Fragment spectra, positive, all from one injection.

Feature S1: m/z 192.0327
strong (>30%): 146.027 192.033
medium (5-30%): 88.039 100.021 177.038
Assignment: Ion C6H10NO4S+, likely [M+H]+ of C6H9NO4S; structure open. Class: Carboxylic acids and derivatives. Confidence 0.98. It comes off at 0.3 min.
Assigned peaks: 88.039 C3H6NO2+; 100.021 C4H6NS+; 146.027 C5H8NO2S+; 192.033 C6H10NO4S+ precursor
Structure candidates for C6H9NO4S [M+H]+, most likely first: 2-methyl-1,3-thiazolidine-2,4-dicarboxylic acid, CC1(C(=O)O)NC(C(=O)O)CS1 (0.50); 2-(carboxymethyl)-1,3-thiazolidine-4-carboxylic acid, O=C(O)CC1NC(C(=O)O)CS1 (0.08); 2-methyl-1,3-thiazolidine-2,5-dicarboxylic acid, CC1(C(=O)O)NCC(C(=O)O)S1 (0.05); thiomorpholine-3,5-dicarboxylic acid, O=C(O)C1CSCC(C(=O)O)N1 (0.04); something else (0.33)

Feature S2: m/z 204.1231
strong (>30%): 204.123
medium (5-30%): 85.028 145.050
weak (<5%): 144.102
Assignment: Ion formula C9H18NO4+; adduct and structure open. Confidence 1.00. It comes off at 0.4 min.
Assigned peaks: 85.028 C4H5O2+; 144.102 C7H14NO2+; 145.050 C6H9O4+; 204.123 C9H18NO4+ precursor

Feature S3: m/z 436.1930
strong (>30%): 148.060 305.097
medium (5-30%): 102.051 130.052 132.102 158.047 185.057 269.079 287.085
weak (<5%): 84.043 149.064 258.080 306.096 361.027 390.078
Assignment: Unassigned. It comes off at 0.6 min.

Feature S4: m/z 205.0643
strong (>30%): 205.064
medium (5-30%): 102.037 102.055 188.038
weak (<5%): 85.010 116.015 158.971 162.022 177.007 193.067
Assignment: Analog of Cys-gly (NC(CS)C(=O)NCC(=O)O); mass difference +26.0157, +C2H2. (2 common, 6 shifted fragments) Formula C7H12N2O3S, [M+H]+. Probably C2H2 more (two carbons and a double bond); the site is not known. The link is tentative. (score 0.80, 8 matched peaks). It comes off at 0.6 min.
Assigned peaks: 85.010 C4H5S+; 102.037 C4H8NS+; 102.055 C4H8NO2+; 116.015 C4H6NOS+; 162.022 C5H8NO3S+; 188.038 C7H10NO3S+; 205.064 C7H13N2O3S+ precursor

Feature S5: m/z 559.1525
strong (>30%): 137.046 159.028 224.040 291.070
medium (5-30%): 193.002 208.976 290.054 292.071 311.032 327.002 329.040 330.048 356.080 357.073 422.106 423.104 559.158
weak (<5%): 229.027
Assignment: Ion formula C20H24N8NaO10+; adduct and structure open. Class: Purine nucleosides. Confidence 0.96. It comes off at 1.0 min.
Assigned peaks: 137.046 C5H5N4O+

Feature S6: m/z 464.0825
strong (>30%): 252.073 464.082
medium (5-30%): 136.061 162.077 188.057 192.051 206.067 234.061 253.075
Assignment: C14H18N5O11P, seen as [M+H]+. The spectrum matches 2-[[9-[(2S,3S,4R,5R)-3,4-dihydroxy-5-(phosphonooxymethyl)oxolan-2-yl]purin-6-yl]amino]butanedioic acid, O=C(O)CC(Nc1ncnc2c1ncn2C1OC(COP(=O)(O)O)C(O)C1O)C(=O)O (MSI level 2). Compound class: Nucleosides, nucleotides, and analogues / Purine nucleotides. It comes off at 1.5 min.

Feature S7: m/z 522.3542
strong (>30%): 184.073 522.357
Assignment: Ion formula C26H53NO7P+; adduct and structure open. Class: Glycerophospholipids. Confidence 1.00. It comes off at 4.4 min.
Assigned peaks: 184.073 C5H15NO4P+; 522.357 C26H53NO7P+ precursor

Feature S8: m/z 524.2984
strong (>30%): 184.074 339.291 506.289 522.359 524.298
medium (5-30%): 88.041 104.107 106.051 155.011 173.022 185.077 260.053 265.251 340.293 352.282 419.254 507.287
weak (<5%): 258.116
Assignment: Ion C24H47NO9P+, likely [M+H]+ of C24H46NO9P; structure open. Class: Glycerophospholipids. Confidence 0.98. It comes off at 4.7 min.
Assigned peaks: 104.107 C5H14NO+; 184.074 C12H10NO+; 265.251 C18H33O+; 339.291 C21H39O3+; 352.282 C21H38NO3+; 419.254 C21H40O6P+; 506.289 C24H45NO8P+; 524.298 C24H47NO9P+ precursor

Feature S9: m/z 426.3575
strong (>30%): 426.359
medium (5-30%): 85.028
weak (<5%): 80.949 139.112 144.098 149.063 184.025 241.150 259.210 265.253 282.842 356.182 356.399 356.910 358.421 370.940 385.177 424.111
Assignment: Ion formula C25H48NO4+; adduct and structure open. Class: Fatty Acyls. Confidence 0.98. It comes off at 5.0 min.
Assigned peaks: 85.028 C4H5O2+; 139.112 C9H15O+; 265.253 C18H33O+; 426.359 C25H48NO4+ precursor

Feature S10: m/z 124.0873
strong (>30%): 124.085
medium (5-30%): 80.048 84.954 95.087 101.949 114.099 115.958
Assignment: No annotation. It comes off at 6.1 min.

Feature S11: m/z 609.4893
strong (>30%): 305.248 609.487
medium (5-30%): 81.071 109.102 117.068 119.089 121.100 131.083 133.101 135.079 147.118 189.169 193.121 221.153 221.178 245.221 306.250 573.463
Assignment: Ion formula C40H65O4+; adduct and structure open. Confidence 0.98. It comes off at 7.0 min.
Assigned peaks: 81.071 C6H9+; 109.102 C8H13+; 117.068 C9H9+; 121.100 C9H13+; 133.101 C10H13+; 135.079 C9H11O+; 193.121 C12H17O2+; 221.153 C14H21O2+; 305.248 C20H33O2+; 573.463 C40H61O2+; 609.487 C40H65O4+ precursor

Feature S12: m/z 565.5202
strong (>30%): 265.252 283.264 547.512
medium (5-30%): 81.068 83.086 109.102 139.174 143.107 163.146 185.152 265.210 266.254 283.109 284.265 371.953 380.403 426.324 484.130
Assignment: Ion formula C36H69O4+; adduct and structure open. Confidence 0.91. It comes off at 8.0 min.
Assigned peaks: 83.086 C6H11+; 143.107 C8H15O2+; 163.146 C12H19+; 185.152 C11H21O2+; 265.252 C18H33O+; 283.264 C18H35O2+

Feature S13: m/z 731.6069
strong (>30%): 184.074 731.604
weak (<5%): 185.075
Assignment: [M+H]+ of SM 36:1;O2, C41H83N2O6P (rule-based lipid annotation). Only the total of carbons and double bonds is known. It comes off at 9.8 min.

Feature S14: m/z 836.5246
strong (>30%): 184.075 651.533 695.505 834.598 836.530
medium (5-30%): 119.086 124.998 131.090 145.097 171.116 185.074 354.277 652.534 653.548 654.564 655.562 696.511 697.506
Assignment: Level 4: C49H75NO8P+. It comes off at 10.0 min.
Assigned peaks: 119.086 C9H11+; 171.116 C13H15+; 184.075 C12H10NO+; 651.533 C43H71O4+; 695.505 C47H67O4+

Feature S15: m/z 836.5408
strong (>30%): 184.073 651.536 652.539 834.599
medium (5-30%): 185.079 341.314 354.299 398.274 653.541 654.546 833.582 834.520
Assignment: Lipid: PS 40:6 (C46H78NO10P, [M+H]+). It comes off at 10.6 min.
Assigned peaks: 354.299 C21H40NO3+

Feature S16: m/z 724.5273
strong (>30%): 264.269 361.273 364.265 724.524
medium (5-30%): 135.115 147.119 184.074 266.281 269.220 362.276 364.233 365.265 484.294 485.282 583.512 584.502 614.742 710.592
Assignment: Ion formula C41H75NO7P+; adduct and structure open. Class: Glycerophospholipids. Confidence 0.99. It comes off at 11.8 min.
Assigned peaks: 135.115 C10H15+; 264.269 C18H34N+; 266.281 C18H36N+; 361.273 C23H37O3+; 365.265 C22H37O4+; 484.294 C26H45O6P+•; 584.502 C38H66NO3+; 724.524 C41H75NO7P+ precursor

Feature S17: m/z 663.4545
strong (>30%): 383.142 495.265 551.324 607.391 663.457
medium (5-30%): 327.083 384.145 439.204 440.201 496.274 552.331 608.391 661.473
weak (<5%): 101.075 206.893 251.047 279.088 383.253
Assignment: Level 3: C42H63O4P | [M+H]+ | Tris(2,4-di-tert-butylphenyl)phosphate or isomer | O(c1ccc(C(C)(C)C)cc1C(C)(C)C)P(=O)(Oc1ccc(C(C)(C)C)cc1C(C)(C)C)Oc1ccc(C(C)(C)C)cc1C(C)(C)C. Compound class: Organic acids and derivatives / Organic phosphoric acids and derivatives. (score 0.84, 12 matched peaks). It comes off at 13.4 min.
Assigned peaks: 383.142 C22H24O4P+; 439.204 C26H32O4P+; 495.265 C30H40O4P+; 496.274 C30H41O4P+•; 552.331 C34H49O4P+•; 607.391 C38H56O4P+; 663.457 C42H64O4P+ precursor

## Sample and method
Organism: Mus musculus
Acquired on: maXis
Health: autism spectrum disorder model
Title: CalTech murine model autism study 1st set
